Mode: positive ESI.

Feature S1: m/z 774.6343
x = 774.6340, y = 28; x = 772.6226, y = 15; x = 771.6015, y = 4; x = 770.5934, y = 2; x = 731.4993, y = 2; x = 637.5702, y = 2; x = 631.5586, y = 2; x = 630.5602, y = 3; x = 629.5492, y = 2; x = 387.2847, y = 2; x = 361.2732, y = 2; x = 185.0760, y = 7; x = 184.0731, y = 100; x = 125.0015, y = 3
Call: Lipid: PC O-36:1 (C44H88NO7P, [M+H]+). Eluted at 830 s.

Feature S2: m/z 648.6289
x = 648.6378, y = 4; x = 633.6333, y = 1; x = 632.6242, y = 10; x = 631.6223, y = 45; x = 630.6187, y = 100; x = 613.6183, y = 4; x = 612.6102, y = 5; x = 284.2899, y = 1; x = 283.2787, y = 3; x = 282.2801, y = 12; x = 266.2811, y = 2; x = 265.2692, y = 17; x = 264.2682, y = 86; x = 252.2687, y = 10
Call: Level 3: Cer 18:1;O2/24:1 | C42H81NO3 | [M+H]+. Eluted at 830 s.
Peak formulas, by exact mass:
- 630.6187 C42H80NO2+ (H2O lost)
- 612.6102 C42H78NO+ (2 H2O lost)
- 282.2801 C18H36NO+
- 264.2682 C18H34N+
- 252.2687 C17H34N+

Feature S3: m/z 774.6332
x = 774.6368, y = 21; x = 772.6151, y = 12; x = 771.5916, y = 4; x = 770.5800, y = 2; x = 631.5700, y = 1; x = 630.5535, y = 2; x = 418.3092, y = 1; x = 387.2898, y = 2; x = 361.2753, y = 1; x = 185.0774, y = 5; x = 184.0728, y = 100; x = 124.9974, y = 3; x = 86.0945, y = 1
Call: Level 3: PC O-36:1 | C44H88NO7P | [M+H]+. Eluted at 831 s.

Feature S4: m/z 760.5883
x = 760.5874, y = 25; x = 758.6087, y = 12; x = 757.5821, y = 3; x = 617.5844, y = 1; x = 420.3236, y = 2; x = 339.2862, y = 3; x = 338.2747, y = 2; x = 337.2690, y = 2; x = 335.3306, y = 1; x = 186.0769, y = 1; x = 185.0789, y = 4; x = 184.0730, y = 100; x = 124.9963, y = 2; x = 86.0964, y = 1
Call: Likely formula C42H82NO8P ([M+H]+, ion C42H83NO8P+). Eluted at 831 s.

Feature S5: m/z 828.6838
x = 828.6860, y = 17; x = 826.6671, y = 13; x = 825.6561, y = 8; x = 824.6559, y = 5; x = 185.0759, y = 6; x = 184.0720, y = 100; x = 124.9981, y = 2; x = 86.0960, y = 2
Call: Lipid: PC O-40:2 (C48H94NO7P, [M+H]+). Eluted at 831 s.

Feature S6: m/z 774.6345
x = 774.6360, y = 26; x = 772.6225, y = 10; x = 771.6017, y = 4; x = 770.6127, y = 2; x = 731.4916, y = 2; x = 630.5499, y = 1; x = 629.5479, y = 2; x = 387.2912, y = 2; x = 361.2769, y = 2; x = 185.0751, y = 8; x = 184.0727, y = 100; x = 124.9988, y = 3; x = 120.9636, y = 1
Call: [M+H]+ of PC O-36:1, C44H88NO7P (rule-based lipid annotation). Eluted at 832 s.

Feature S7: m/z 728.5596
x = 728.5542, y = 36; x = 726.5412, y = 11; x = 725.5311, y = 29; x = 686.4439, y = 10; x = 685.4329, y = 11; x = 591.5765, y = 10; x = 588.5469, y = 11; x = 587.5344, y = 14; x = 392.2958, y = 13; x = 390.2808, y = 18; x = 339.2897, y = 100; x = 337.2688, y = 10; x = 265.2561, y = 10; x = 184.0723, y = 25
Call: Ion formula C41H79NO7P+; adduct and structure open. Likely class: Glycerophospholipids. Eluted at 833 s.
Peak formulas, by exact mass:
- 728.5542 C41H79NO7P+ (precursor)
- 588.5469 C35H75NO3P+
- 587.5344 C39H71O3+
- 392.2958 C27H38NO+
- 339.2897 C21H39O3+

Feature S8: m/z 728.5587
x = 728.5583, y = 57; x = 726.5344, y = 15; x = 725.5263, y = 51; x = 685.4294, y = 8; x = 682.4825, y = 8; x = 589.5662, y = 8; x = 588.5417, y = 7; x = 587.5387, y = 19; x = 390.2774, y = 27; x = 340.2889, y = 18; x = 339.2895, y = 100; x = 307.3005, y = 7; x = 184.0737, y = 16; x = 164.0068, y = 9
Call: Ion formula C41H79NO7P+; adduct and structure open. Likely class: Glycerophospholipids. Eluted at 833 s.
Peak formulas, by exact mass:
- 728.5583 C41H79NO7P+ (precursor)
- 587.5387 C39H71O3+
- 339.2895 C21H39O3+
- 307.3005 C21H39O+

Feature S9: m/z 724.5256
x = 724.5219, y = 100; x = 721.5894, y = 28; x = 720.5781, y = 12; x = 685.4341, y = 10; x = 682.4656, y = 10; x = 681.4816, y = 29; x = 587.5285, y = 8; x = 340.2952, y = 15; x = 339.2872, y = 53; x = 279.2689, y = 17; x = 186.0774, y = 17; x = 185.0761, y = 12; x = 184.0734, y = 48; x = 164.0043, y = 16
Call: Ion formula C39H76NNaO7P+; adduct and structure open. Likely class: Glycerophospholipids. Another ion of the same compound would help confirm this. Eluted at 833 s.
Peak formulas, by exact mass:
- 724.5219 C39H76NNaO7P+ (precursor)
- 681.4816 C37H71NaO7P+ (C2H5N lost)
- 340.2952 C22H39NNa+
- 279.2689 C19H35O+

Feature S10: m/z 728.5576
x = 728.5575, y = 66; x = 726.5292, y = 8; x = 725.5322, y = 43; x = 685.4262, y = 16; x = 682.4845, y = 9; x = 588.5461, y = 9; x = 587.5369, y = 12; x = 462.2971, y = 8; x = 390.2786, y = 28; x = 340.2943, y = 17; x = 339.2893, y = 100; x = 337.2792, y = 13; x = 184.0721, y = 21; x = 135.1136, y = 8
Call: Ion formula C41H79NO7P+; adduct and structure open. Likely class: Glycerophospholipids. Eluted at 834 s.
Peak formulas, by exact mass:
- 728.5575 C41H79NO7P+ (precursor)
- 588.5461 C35H75NO3P+
- 587.5369 C39H71O3+
- 462.2971 C23H45NO6P+
- 339.2893 C21H39O3+

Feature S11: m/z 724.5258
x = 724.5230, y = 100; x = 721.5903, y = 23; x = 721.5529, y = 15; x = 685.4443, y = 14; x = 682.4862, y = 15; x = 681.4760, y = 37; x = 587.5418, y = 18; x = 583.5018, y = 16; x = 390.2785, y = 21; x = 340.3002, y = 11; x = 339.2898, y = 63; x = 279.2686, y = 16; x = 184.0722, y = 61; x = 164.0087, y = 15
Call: Ion formula C39H76NNaO7P+; adduct and structure open. Likely class: Glycerophospholipids. Another ion of the same compound would help confirm this. Eluted at 834 s.
Peak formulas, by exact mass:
- 724.5230 C39H76NNaO7P+ (precursor)
- 681.4760 C37H71NaO7P+ (C2H5N lost)
- 583.5018 C37H68NaO3+
- 340.3002 C24H38N+
- 339.2898 C21H39O3+
- 279.2686 C19H35O+
- 164.0087 C2H8NNaO4P+

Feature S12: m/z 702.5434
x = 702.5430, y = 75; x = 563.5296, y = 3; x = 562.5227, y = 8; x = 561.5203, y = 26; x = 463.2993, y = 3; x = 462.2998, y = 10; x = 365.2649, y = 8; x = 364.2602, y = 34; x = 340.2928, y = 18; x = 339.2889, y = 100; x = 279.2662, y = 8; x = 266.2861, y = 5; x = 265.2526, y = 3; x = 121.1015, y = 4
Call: Likely formula C39H76NO7P ([M+H]+, ion C39H77NO7P+). Likely class: Glycerophospholipids. Eluted at 835 s.
Peak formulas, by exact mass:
- 702.5430 C39H77NO7P+ (precursor)
- 561.5203 C37H69O3+
- 462.2998 C23H45NO6P+
- 339.2889 C21H39O3+
- 279.2662 C19H35O+

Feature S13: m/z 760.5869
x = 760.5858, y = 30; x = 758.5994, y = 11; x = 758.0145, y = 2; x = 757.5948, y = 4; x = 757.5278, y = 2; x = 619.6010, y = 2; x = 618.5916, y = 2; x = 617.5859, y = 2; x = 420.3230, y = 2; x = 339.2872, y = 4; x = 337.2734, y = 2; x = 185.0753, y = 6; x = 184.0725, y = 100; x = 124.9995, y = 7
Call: Fragments are those of a phosphatidylcholine. Mass fits PC 34:1, C42H82NO8P, as [M+H]+. Eluted at 835 s.
Peak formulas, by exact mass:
- 760.5858 C42H83NO8P+ (precursor)
- 339.2872 C21H39O3+
- 124.9995 C2H6O4P+

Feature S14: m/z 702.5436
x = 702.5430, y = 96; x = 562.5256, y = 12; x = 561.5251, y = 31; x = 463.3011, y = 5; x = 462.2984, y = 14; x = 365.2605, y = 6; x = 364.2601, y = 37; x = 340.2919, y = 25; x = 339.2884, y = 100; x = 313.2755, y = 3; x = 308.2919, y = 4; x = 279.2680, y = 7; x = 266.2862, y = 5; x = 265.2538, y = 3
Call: Likely formula C39H76NO7P ([M+H]+, ion C39H77NO7P+). Likely class: Glycerophospholipids. Eluted at 837 s.
Peak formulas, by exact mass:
- 702.5430 C39H77NO7P+ (precursor)
- 561.5251 C37H69O3+
- 462.2984 C23H45NO6P+
- 339.2884 C21H39O3+
- 279.2680 C19H35O+

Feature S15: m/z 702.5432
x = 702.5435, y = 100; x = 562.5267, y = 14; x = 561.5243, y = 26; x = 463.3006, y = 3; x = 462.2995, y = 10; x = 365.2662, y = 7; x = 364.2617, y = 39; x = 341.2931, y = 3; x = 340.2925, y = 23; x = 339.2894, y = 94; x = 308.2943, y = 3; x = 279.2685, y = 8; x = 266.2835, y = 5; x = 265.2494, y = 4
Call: Likely formula C39H76NO7P ([M+H]+, ion C39H77NO7P+). Eluted at 838 s.
Peak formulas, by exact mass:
- 702.5435 C39H77NO7P+ (precursor)
- 562.5267 C33H73NO3P+
- 561.5243 C37H69O3+
- 462.2995 C23H45NO6P+
- 339.2894 C21H39O3+
- 279.2685 C19H35O+
- 266.2835 C18H36N+
- 265.2494 C18H33O+

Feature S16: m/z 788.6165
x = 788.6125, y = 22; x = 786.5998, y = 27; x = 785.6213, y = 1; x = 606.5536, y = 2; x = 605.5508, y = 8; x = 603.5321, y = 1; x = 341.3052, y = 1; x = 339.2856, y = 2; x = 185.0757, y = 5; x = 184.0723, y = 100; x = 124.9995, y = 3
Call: PC 36:1, C44H86NO8P, [M+H]+; phosphatidylcholine by its class-specific fragments. Eluted at 838 s.
Peak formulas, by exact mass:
- 788.6125 C44H87NO8P+ (precursor)
- 605.5508 C39H73O4+

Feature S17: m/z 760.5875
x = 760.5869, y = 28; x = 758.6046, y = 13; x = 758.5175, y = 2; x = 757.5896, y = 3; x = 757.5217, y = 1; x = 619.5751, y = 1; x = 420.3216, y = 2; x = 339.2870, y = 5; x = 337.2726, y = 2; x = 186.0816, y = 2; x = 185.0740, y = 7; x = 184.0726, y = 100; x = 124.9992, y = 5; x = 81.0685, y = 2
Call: PC 34:1, C42H82NO8P, [M+H]+; phosphatidylcholine by its class-specific fragments. Eluted at 838 s.
Peak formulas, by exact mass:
- 760.5869 C42H83NO8P+ (precursor)
- 339.2870 C21H39O3+
- 124.9992 C2H6O4P+

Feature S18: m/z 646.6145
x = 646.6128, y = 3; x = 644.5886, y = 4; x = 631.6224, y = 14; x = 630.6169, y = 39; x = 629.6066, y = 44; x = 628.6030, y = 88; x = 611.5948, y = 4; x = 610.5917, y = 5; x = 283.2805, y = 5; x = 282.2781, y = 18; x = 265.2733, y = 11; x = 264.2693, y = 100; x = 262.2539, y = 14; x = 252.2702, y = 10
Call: Cer 18:1;O2/24:2, C42H79NO3, [M+H]+; ceramide by its class-specific fragments. Eluted at 838 s.
Peak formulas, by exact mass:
- 646.6128 C42H80NO3+ (precursor)
- 628.6030 C42H78NO2+ (H2O lost)
- 610.5917 C42H76NO+ (2 H2O lost)
- 282.2781 C18H36NO+
- 264.2693 C18H34N+
- 262.2539 C18H32N+
- 252.2702 C17H34N+

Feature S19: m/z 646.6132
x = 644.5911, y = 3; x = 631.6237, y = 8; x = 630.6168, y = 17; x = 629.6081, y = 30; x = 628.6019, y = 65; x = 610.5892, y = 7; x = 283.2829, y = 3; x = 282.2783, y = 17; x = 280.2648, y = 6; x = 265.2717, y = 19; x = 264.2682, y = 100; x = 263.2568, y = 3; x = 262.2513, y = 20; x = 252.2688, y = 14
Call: [M+H]+ of Cer 18:1;O2/24:2, C42H79NO3 (rule-based lipid annotation). Eluted at 839 s.
Peak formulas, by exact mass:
- 628.6019 C42H78NO2+ (H2O lost)
- 610.5892 C42H76NO+ (2 H2O lost)
- 282.2783 C18H36NO+
- 280.2648 C18H34NO+
- 264.2682 C18H34N+
- 262.2513 C18H32N+
- 252.2688 C17H34N+

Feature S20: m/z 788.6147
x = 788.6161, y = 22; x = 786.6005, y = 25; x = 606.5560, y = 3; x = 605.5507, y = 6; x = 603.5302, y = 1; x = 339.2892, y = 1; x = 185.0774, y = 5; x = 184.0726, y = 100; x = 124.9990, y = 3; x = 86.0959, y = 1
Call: [M+H]+ of PC 36:1, C44H86NO8P (rule-based lipid annotation). Eluted at 840 s.
Peak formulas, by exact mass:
- 788.6161 C44H87NO8P+ (precursor)
- 605.5507 C39H73O4+

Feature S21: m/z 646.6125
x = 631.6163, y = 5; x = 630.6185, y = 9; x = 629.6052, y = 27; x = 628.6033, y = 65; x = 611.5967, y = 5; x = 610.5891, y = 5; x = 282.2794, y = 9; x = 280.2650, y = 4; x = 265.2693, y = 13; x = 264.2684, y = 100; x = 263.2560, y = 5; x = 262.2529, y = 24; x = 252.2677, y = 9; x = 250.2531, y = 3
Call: Fragments are those of a ceramide. Mass fits Cer 18:1;O2/24:2, C42H79NO3, as [M+H]+. Double-bond positions are not determined. Eluted at 840 s.
Peak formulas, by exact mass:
- 628.6033 C42H78NO2+ (H2O lost)
- 610.5891 C42H76NO+ (2 H2O lost)
- 282.2794 C18H36NO+
- 264.2684 C18H34N+
- 262.2529 C18H32N+
- 252.2677 C17H34N+

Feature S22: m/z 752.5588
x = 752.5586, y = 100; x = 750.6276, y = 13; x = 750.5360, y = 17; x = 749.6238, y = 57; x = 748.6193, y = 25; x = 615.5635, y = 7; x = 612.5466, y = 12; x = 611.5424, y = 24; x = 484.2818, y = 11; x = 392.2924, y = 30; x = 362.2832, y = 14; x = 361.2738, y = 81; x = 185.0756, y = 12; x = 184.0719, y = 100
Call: Ion formula C43H79NO7P+; adduct and structure open. Likely class: Glycerophospholipids. Eluted at 841 s.
Peak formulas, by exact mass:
- 752.5586 C43H79NO7P+ (precursor)
- 611.5424 C41H71O3+
- 484.2818 C25H43NO6P+
- 361.2738 C23H37O3+

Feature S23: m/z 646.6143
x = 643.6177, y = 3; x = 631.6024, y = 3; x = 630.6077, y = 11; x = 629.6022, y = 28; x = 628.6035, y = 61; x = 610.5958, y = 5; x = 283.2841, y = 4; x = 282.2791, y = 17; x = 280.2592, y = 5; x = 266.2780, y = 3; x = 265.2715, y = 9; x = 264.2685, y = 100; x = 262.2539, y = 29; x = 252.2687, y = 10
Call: Lipid: Cer 18:1;O2/24:2 (C42H79NO3, [M+H]+). Eluted at 841 s.
Peak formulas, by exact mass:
- 628.6035 C42H78NO2+ (H2O lost)
- 610.5958 C42H76NO+ (2 H2O lost)
- 282.2791 C18H36NO+
- 264.2685 C18H34N+
- 262.2539 C18H32N+
- 252.2687 C17H34N+

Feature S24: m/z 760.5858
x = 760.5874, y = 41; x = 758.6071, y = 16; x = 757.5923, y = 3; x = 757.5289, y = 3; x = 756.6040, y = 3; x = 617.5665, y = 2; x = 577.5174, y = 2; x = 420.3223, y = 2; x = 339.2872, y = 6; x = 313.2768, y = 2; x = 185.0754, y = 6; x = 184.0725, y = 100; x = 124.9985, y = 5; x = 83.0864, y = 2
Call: Level 3: PC 34:1 | C42H82NO8P | [M+H]+. Eluted at 841 s.
Peak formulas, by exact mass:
- 760.5874 C42H83NO8P+ (precursor)
- 339.2872 C21H39O3+
- 124.9985 C2H6O4P+

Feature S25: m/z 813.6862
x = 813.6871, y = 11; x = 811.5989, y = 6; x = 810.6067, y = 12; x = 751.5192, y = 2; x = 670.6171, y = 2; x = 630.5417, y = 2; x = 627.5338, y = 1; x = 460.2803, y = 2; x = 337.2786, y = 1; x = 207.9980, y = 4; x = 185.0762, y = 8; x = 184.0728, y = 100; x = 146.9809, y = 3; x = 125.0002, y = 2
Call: Likely formula C47H93N2O6P ([M+H]+, ion C47H94N2O6P+). Eluted at 842 s.

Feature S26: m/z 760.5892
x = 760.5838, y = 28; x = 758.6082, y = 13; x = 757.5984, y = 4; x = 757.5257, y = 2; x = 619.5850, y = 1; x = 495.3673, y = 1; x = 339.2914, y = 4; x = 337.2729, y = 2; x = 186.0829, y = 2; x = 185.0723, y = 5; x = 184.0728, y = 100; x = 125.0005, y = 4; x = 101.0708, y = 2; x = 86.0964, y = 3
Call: Likely formula C42H82NO8P ([M+H]+, ion C42H83NO8P+). Likely class: Glycerophospholipids. Eluted at 842 s.

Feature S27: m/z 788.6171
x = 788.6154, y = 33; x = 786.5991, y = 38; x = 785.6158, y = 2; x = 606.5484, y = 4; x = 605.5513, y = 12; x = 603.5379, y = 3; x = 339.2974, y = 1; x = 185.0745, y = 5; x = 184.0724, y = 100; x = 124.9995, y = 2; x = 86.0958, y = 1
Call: Level 3: PC 36:1 | C44H86NO8P | [M+H]+. Eluted at 844 s.
Peak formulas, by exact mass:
- 788.6154 C44H87NO8P+ (precursor)
- 605.5513 C39H73O4+

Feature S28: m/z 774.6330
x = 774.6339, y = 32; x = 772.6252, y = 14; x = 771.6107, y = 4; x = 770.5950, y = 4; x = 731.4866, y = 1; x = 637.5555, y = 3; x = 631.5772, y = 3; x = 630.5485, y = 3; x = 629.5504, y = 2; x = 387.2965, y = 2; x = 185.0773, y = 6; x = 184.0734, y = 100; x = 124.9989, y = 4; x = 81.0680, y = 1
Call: [M+H]+ of PC O-36:1, C44H88NO7P (rule-based lipid annotation). Eluted at 845 s.
Peak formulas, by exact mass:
- 774.6339 C44H89NO7P+ (precursor)
- 124.9989 C2H6O4P+

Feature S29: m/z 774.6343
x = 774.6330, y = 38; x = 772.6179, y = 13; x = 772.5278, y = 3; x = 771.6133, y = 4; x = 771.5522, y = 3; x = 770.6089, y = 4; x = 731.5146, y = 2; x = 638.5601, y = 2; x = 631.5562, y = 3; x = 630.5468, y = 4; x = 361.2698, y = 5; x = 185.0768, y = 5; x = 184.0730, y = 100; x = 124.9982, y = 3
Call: Level 3: PC O-36:1 | C44H88NO7P | [M+H]+. Eluted at 846 s.
Peak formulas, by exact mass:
- 774.6330 C44H89NO7P+ (precursor)
- 361.2698 C23H37O3+

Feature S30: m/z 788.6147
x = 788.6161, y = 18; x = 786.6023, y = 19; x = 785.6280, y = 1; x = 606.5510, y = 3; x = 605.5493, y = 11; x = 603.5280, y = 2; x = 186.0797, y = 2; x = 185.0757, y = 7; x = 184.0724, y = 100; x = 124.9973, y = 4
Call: PC 36:1, C44H86NO8P, [M+H]+; phosphatidylcholine by its class-specific fragments. Eluted at 847 s.
Peak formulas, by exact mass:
- 788.6161 C44H87NO8P+ (precursor)
- 605.5493 C39H73O4+

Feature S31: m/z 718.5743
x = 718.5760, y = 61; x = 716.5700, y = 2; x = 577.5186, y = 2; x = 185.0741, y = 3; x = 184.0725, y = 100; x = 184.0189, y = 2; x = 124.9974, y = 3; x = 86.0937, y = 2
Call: Lipid: PC O-32:1 (C40H80NO7P, [M+H]+). Only the total of carbons and double bonds is known. Eluted at 847 s.

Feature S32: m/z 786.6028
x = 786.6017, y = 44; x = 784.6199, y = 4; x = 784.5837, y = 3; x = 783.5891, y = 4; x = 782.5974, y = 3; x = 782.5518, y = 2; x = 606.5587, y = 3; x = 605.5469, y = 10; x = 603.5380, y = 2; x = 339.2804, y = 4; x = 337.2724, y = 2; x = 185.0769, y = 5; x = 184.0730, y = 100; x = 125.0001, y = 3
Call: PC 36:2, C44H84NO8P, [M+H]+; phosphatidylcholine by its class-specific fragments. Sum composition; the individual chains are not resolved. Eluted at 848 s.
Peak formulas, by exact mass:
- 786.6017 C44H85NO8P+ (precursor)
- 605.5469 C39H73O4+

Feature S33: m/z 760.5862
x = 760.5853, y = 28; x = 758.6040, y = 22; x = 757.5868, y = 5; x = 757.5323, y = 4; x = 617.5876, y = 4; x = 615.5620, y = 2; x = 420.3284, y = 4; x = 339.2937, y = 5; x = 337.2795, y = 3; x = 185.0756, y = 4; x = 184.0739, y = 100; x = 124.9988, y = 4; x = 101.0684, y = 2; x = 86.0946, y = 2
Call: Lipid: PC 34:1 (C42H82NO8P, [M+H]+). Only the total of carbons and double bonds is known. Eluted at 848 s.
Peak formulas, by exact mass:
- 760.5853 C42H83NO8P+ (precursor)
- 617.5876 C41H77O3+

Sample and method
Species: Homo sapiens
Mass spectrometer: maXis
Sample metadata: extract: ethyl acetate and methanol; material: sputum; clinical group: cystic fibrosis; method: Bruker maXis Impact II, C18 reversed-phase LC-MS/MS
Dataset: Longitudinal CF Sputum Samples
Keywords: Cystic Fibrosis
